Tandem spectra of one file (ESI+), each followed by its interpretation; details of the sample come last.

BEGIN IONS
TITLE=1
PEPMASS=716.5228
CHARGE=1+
81.0701 2
83.0855 1
86.0964 2
95.0855 2
97.1012 1
109.1012 1
121.1011 2
135.1167 1
184.0734 100 C5H15NO4P+
237.2218 1
265.2528 1
339.2896 2
575.5035 38 C37H67O4+
END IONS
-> The ion is C39H75NO8P+. (p = 1.00).

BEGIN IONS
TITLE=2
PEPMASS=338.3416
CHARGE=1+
57.0702 13 C4H9+
69.0700 14 C5H9+
71.0857 11 C5H11+
81.0699 14 C6H9+
83.0855 22 C6H11+
95.0855 20 C7H11+
97.1013 26 C7H13+
109.1011 12 C8H13+
111.1169 18 C8H15+
114.0912 12 C6H12NO+
121.1012 9 C9H13+
123.1170 11 C9H15+
135.1162 12 C10H15+
149.1328 11 C11H17+
163.1483 9 C12H19+
303.3040 35 C22H39+ loss of H2O + NH3
321.3148 35 C22H41O+ loss of NH3
338.3418 100 C22H44NO+ precursor
END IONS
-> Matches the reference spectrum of FA 22:1 amide: C22H43NO, ion [M+H]+.

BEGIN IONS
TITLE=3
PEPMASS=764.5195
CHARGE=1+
58.9033 5
62.9474 5
102.1283 7 C6H16N+
120.9662 29
164.0082 100 C2H8NNaO4P+
184.0729 10
365.1959 7
471.7903 6
601.5155 31 C37H70NaO4+
623.5002 80 C39H68NaO4+
721.4716 30
764.5142 29 C41H76NNaO8P+ precursor
END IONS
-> The ion is C41H76NNaO8P+. (p = 0.98).

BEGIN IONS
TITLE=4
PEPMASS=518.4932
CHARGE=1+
61.9742 1
186.2389 1
244.0564 1
249.9795 1
250.2523 9 C17H32N+
256.2633 2
262.2528 100 C18H32N+
264.2672 2
280.2639 16 C18H34NO+
449.3934 1
500.4844 3
518.4905 5 C34H64NO2+ precursor
END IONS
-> The ion is C34H64NO2+. (p = 1.00).

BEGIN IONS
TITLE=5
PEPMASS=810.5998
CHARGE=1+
86.0964 2
184.0734 100 C5H15NO4P+
810.6016 3 C46H85NO8P+ precursor
END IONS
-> Lipid PC 38:4 (C46H84NO8P, [M+H]+); chains and positions are not fixed. (p = 0.98).

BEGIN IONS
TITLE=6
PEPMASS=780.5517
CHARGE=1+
86.0964 27 C5H12N+
139.0652 6
146.9817 73 C2H5NaO4P+
184.0734 62
235.1118 7 C17H15O+
399.4435 6
477.9234 7
575.5074 14 C40H65NO+•
597.4856 100
721.4770 42 C39H71NaO8P+ loss of C3H9N
780.5410 31
END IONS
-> C42H80NNaO8P+; most likely C42H80NO8P as [M+Na]+. No structure assigned. (p = 0.97).

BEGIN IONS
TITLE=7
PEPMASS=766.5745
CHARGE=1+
81.0698 1
83.0855 1
86.0964 1
91.0544 1
93.0700 1
95.0857 2
107.0855 1
121.1013 3
135.1164 1
184.0734 100 C5H15NO4P+
203.1794 2
265.2532 2
339.2895 14 C21H39O3+
361.2734 2
625.5190 45
766.5698 1 C44H81NO7P+ precursor
END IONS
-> Lipid: PC O-36:5 (C44H80NO7P, [M+H]+).

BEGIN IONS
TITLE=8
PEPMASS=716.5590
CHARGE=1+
81.0699 2
83.0855 1
86.0964 3
95.0856 2
109.1009 2
121.1010 1
123.1166 1
135.1166 1
184.0734 100 C5H15NO4P+
219.2109 1
313.2742 2
339.2897 3
476.3106 1
575.5035 41 C37H67O4+
716.5612 2 C40H79NO7P+ precursor
END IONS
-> Lipid: PC O-32:2 (C40H78NO7P, [M+H]+). Sum composition; the individual chains are not resolved.

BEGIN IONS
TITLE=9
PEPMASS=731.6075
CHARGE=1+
86.0964 2
184.0734 100 C5H15NO4P+
END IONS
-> The ion is C41H84N2O6P+. Likely class: Sphingolipids. (p = 1.00).

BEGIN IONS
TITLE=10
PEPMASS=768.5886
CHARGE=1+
67.0545 3
69.0700 1
83.0858 1
95.0857 4
105.0705 1
109.1015 1
119.0852 1
121.1010 1
184.0735 100 C5H15NO4P+
185.0773 1
203.1793 2
339.2887 10 C21H39O3+
340.2925 14
341.2965 9
625.5180 2
626.5162 5
627.5267 41
768.5797 2
END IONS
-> ether phosphatidylcholine; PC O-36:4; C44H82NO7P; [M+H]+.

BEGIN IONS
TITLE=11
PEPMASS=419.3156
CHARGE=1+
57.0703 49 C4H9+
62.0835 4
71.0857 96 C5H11+
85.1012 73 C6H13+
107.0492 23 C7H7O+
149.0234 100 C8H5O3+
152.1186 4
413.4287 5
END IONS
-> Precursor ion composition C26H43O4+; no structure assigned.

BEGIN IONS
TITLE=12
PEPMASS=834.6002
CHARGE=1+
184.0734 100 C5H15NO4P+
264.2278 2
348.1978 2
808.4808 2
END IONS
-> C48H85NO8P+; most likely C48H84NO8P as [M+H]+. No structure assigned. Likely class: Glycerophospholipids. (p = 0.92).

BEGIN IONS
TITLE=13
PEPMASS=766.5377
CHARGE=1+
67.0543 2
71.0858 1
81.0699 2
83.0856 2
86.0963 1
91.0542 1
93.0699 1
95.0855 4 C7H11+
105.0698 2
107.0857 1
109.1008 2
119.0860 1
121.1013 4
159.1174 1
184.0733 100 C5H15NO4P+
339.2896 10 C21H39O3+
341.3053 14 C21H41O3+
625.5189 55 C41H69O4+
END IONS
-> The ion is C43H77NO8P+. (p = 1.00).

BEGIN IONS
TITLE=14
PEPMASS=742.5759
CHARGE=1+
67.0542 2
69.0698 1
81.0700 3
83.0854 1
86.0964 2
95.0856 4 C7H11+
97.1011 1
109.1013 2
121.1011 2
135.1167 2
184.0735 100 C5H15NO4P+
265.2514 3
306.2791 1
601.5195 55 C39H69O4+
602.5175 2
742.5821 2 C42H81NO7P+ precursor
END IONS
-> Lipid: PC O-34:3 (C42H80NO7P, [M+H]+).

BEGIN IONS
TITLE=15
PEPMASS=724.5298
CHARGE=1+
65.9253 10
81.0703 11 C6H9+
93.0700 16 C7H9+
95.0855 15 C7H11+
117.0372 10
169.1883 10
217.1226 10 C14H17O2+
335.2582 100 C21H35O3+
390.2761 20 C20H41NO4P+
393.7659 11
398.3401 11
439.0313 11
END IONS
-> C41H75NO7P+; most likely C41H74NO7P as [M+H]+. No structure assigned. (p = 0.92).

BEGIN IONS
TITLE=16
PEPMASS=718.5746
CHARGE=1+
86.0965 2
184.0734 100 C5H15NO4P+
718.5748 3 C40H81NO7P+ precursor
END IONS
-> C40H81NO7P+; most likely C40H80NO7P as [M+H]+. No structure assigned. Likely class: Glycerophospholipids. (p = 0.97).

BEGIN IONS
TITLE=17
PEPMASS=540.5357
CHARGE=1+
70.9351 3
106.0652 3 C7H8N+
154.8232 3
256.2635 23 C16H34NO+
283.2642 5 C18H35O2+
284.2939 11 C18H38NO+
311.2945 12 C20H39O2+
342.3354 3 C21H44NO2+
522.5137 4
540.5340 100 C34H70NO3+ precursor
END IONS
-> The ion is C34H70NO3+. (p = 0.99).

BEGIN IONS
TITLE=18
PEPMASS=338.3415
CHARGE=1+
57.0701 14 C4H9+
69.0701 16 C5H9+
71.0858 13 C5H11+
81.0699 15 C6H9+
83.0855 25 C6H11+
85.1011 8 C6H13+
95.0856 13 C7H11+
97.1013 25 C7H13+
109.1013 9 C8H13+
111.1172 17 C8H15+
114.0916 15 C6H12NO+
121.1014 8 C9H13+
123.1170 10 C9H15+
135.1169 15 C10H15+
149.1325 11 C11H17+
303.3047 29 C22H39+ loss of H2O + NH3
321.3148 31 C22H41O+ loss of NH3
338.3418 100 C22H44NO+ precursor
END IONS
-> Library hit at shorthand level: FA 22:1 amide | C22H43NO | [M+H]+.

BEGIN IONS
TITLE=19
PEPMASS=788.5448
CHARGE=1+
71.0856 2
81.0699 5 C6H9+
83.0856 3
86.0964 3
95.0857 10 C7H11+
109.1013 4 C8H13+
121.1012 4
164.0085 4
184.0732 82
185.0766 24
186.0780 20
187.0807 4
341.3046 16 C21H41O3+
350.2701 3
404.4046 2
603.5351 100 C39H71O4+
631.2264 3
647.4994 5 C36H72O7P+
END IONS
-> phosphatidylserine; PS 36:2; C42H78NO10P; [M+H]+.

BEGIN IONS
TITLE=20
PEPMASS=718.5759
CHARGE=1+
86.0965 2
104.1071 1
184.0735 100 C5H15NO4P+
185.0770 4
186.0777 1
575.5013 1
576.5083 2
577.5099 14
718.5740 3 C40H81NO7P+ precursor
END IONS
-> Lipid: PC O-32:1 (C40H80NO7P, [M+H]+).

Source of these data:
Species: Homo sapiens
Instrument: Thermo Q Exactive Orbitrap
Extract: butanol-methanol (1:1)
Strain: LNCaP AI
Method: positive polarity, reversed-phase C18
Material: LNCaP AI cells
Sample: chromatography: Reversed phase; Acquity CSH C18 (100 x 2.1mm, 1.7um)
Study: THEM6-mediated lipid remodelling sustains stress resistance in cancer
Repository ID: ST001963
